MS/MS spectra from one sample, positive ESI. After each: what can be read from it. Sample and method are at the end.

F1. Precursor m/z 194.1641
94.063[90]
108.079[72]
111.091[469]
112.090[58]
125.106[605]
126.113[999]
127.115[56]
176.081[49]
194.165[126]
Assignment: Main product ions: 125.106 C7H13N2+, 111.091 C6H11N2+. The ion is C11H20N3+. RT = 80 s

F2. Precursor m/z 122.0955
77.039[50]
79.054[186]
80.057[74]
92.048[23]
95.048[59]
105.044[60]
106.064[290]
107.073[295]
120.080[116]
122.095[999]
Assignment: Fragment formulas: 106.064 C7H8N+, 92.048 C6H6N+, 79.054 C6H7+. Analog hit: 3,5-Dimethylpyridine | Cc1cncc(C)c1 | [M+H]+ | delta +14.0157 | +CH2. Likely C8H11N, observed as [M+H]+. Suggests one more CH2 (methylated form or homolog). The formula is firmer than the structure. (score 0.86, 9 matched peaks). RT = 424 s

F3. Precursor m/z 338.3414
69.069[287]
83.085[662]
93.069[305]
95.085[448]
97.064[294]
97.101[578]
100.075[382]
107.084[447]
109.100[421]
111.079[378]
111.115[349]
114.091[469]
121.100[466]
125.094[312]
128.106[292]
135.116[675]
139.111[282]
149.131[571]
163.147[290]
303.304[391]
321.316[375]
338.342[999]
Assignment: Main product ions: 135.116 C10H15+, 83.085 C6H11+. Lipid FA 22:1 amide (C22H43NO, [M+H]+), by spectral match. (fatty acid amide). RT = 408 s

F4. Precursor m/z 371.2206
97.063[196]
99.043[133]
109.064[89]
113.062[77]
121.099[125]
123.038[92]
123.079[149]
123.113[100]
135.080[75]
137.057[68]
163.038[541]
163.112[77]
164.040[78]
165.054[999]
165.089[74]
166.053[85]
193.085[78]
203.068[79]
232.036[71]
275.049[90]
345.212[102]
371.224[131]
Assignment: Fragment formulas: 165.054 C9H9O3+, 163.038 C9H7O3+, 97.063 C6H9O+. The ion is C23H31O4+. RT = 261 s

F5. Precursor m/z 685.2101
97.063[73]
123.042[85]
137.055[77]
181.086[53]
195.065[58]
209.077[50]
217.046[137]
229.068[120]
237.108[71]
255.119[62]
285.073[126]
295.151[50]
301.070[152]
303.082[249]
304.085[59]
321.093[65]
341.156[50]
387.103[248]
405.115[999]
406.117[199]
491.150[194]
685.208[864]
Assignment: C32H38NaO15+; most likely C32H38O15 as [M+Na]+. No structure assigned. RT = 260 s.
Ranked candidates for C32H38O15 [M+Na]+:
13% CC1Cc2cc(O)cc(O)c2C(=O)OC(C)CC(=O)OC(C)Cc2cc(O)cc(O)c2C(=O)OC(C)CC(=O)OC(CO)CC(=O)O1
10% CC1Cc2cc(O)cc(O)c2C(=O)OC(C)CC(=O)OCC(O)CC(=O)OC(C)Cc2cc(O)cc(O)c2C(=O)OC(C)CC(=O)O1
77% other

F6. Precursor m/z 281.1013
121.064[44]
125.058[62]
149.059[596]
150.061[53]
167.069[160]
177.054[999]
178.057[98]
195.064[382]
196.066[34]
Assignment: Tentative composition C14H17O6+. RT = 229 s

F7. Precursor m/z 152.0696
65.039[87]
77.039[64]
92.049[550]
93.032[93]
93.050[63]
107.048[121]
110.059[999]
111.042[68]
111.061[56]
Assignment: C8H10NO2+; most likely C8H9NO2 as [M+H]+. No structure assigned. RT = 89 s.
Ranked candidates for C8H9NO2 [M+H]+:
42% Acetaminophen, CC(=O)Nc1ccc(O)cc1
18% 2-Acetamidophenol, CC(=O)Nc1ccccc1O
40% other

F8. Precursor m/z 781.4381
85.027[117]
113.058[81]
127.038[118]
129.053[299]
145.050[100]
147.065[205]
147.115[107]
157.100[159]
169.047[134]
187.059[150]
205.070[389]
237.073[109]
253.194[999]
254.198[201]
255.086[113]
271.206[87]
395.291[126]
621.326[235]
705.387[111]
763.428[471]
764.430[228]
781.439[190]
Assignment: C41H65O14+; most likely C41H64O14 as [M+H]+. No structure assigned. Likely class: Steroids and steroid derivatives. RT = 268 s

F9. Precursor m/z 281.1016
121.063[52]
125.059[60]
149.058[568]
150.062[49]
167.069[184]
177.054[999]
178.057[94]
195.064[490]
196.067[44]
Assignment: Tentative composition C14H17O6+. RT = 203 s

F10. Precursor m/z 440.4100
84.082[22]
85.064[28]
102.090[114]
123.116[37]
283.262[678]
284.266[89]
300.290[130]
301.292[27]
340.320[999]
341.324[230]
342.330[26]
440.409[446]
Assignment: C27H54NO3+; most likely C27H53NO3 as [M+H]+. No structure assigned. RT = 312 s.
Ranked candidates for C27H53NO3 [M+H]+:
20% CCCCCCCCCCCCCCCC(=O)OCCN1C(C)(C)CC(O)CC1(C)C (in silico)
80% other

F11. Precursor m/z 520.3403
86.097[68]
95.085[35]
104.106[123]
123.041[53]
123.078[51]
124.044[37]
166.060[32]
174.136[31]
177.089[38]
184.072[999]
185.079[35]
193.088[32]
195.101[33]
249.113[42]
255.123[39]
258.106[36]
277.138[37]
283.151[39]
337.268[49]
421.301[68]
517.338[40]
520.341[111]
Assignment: Assigned ions: 184.072 C5H15NO4P+, 104.106 C5H14NO+. [M+H]+ of LPC 18:2, C26H50NO7P (rule-based lipid annotation). The chain is known only by its carbons and double bonds. RT = 292 s

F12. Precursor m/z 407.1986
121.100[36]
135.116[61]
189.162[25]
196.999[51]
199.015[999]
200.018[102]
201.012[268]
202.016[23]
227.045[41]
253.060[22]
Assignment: Fragment formulas: 199.015 C9H8ClO3+, 196.999 C9H6ClO3+, 135.116 C10H15+, 121.100 C9H13+. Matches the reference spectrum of Ilicicolin C. Formula C23H31ClO4, ion [M+H]+, structure CC(=CCc1c(O)c(Cl)c(C)c(C=O)c1O)CCC1(C)C(C)CCC(=O)C1C. (Organic oxygen compounds / Organooxygen compounds). RT = 338 s

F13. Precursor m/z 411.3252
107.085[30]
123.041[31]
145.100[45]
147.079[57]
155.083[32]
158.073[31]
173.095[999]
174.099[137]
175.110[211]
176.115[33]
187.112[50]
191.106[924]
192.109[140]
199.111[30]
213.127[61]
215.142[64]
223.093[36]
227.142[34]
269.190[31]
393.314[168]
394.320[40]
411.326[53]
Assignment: Main product ions: 215.142 C15H19O+, 191.106 C12H15O2+, 175.110 C12H15O+, 173.095 C12H13O+. C28H43O2+; most likely C28H42O2 as [M+H]+. No structure assigned. Likely class: Steroids and steroid derivatives. RT = 380 s.
Ranked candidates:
18% C=C(CCC(C)C1CCC2C3=C(CCC21C)C1(C)CCC(O)CC1=CC3=O)C(C)C as [M+H]+ (in silico)
13% Ergosterol peroxide, CC(C)C(C)C=CC(C)C1CCC2C1(C)CCC1C23C=CC2(CC(O)CCC12C)OO3 as [M+H-H2O]+
69% other

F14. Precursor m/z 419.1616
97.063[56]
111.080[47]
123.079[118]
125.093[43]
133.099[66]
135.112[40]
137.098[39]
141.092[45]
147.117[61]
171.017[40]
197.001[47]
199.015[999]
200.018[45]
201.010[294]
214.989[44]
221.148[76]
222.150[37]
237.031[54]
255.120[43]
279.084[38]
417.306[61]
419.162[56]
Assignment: C23H28ClO5+; most likely C23H27ClO5 as [M+H]+. No structure assigned. RT = 317 s.
Ranked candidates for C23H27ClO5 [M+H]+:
39% CC(=CCc1c(O)c(Cl)c(C)c(C=O)c1O)CCC=C(C)C1=CC(=O)C(C)(C)O1
61% other

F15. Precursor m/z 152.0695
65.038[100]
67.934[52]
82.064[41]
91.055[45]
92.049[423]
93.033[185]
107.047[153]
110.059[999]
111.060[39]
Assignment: C8H10NO2+; most likely C8H9NO2 as [M+H]+. No structure assigned. RT = 87 s.
Ranked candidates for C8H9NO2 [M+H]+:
42% Acetaminophen, CC(=O)Nc1ccc(O)cc1
18% 2-Acetamidophenol, CC(=O)Nc1ccccc1O
40% other

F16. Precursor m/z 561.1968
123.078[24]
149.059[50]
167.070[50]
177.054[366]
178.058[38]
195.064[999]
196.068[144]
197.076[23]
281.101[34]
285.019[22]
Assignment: Peaks explained: 195.064 C10H11O4+, 177.054 C10H9O3+. The ion is C28H33O12+. RT = 243 s

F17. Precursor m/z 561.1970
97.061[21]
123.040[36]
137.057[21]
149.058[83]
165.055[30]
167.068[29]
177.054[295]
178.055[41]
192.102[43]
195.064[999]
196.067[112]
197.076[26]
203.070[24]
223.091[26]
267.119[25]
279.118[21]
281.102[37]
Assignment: The ion is C28H33O12+. RT = 233 s

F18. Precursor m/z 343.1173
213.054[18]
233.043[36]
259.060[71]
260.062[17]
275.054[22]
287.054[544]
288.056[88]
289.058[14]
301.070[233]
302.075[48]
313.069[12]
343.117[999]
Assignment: Main product ions: 301.070 C16H13O6+, 287.054 C15H11O6+. C19H19O6+; most likely C19H18O6 as [M+H]+. No structure assigned. RT = 292 s.
Ranked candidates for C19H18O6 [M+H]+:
19% C=CC(C)(C)c1c(O)c2c3c(c(O)cc(C)c3c1O)C(O)=C(O)C2=O
7% 1,4,6-Trihydroxy-5-methoxy-7-prenylxanthone, COc1c(O)c(CC=C(C)C)cc2c(=O)c3c(O)ccc(O)c3oc12
7% Umbilicaxanthone A, COc1cc(CC=C(C)C)c(O)c2c(=O)c3cc(O)cc(O)c3oc12
67% other

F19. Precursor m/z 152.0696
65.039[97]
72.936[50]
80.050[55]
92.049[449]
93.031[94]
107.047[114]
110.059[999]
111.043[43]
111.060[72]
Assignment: C8H10NO2+; most likely C8H9NO2 as [M+H]+. No structure assigned. RT = 86 s.
Ranked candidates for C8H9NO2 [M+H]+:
42% Acetaminophen, CC(=O)Nc1ccc(O)cc1
18% 2-Acetamidophenol, CC(=O)Nc1ccccc1O
40% other

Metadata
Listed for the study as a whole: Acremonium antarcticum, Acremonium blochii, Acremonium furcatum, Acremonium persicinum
Instrument: impact HD
Preparation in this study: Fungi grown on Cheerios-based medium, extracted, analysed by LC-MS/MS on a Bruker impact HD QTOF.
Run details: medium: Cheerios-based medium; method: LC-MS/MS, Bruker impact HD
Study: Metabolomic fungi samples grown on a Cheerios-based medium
Keywords: Metabolomic, fungi, Microbes, Cheerios
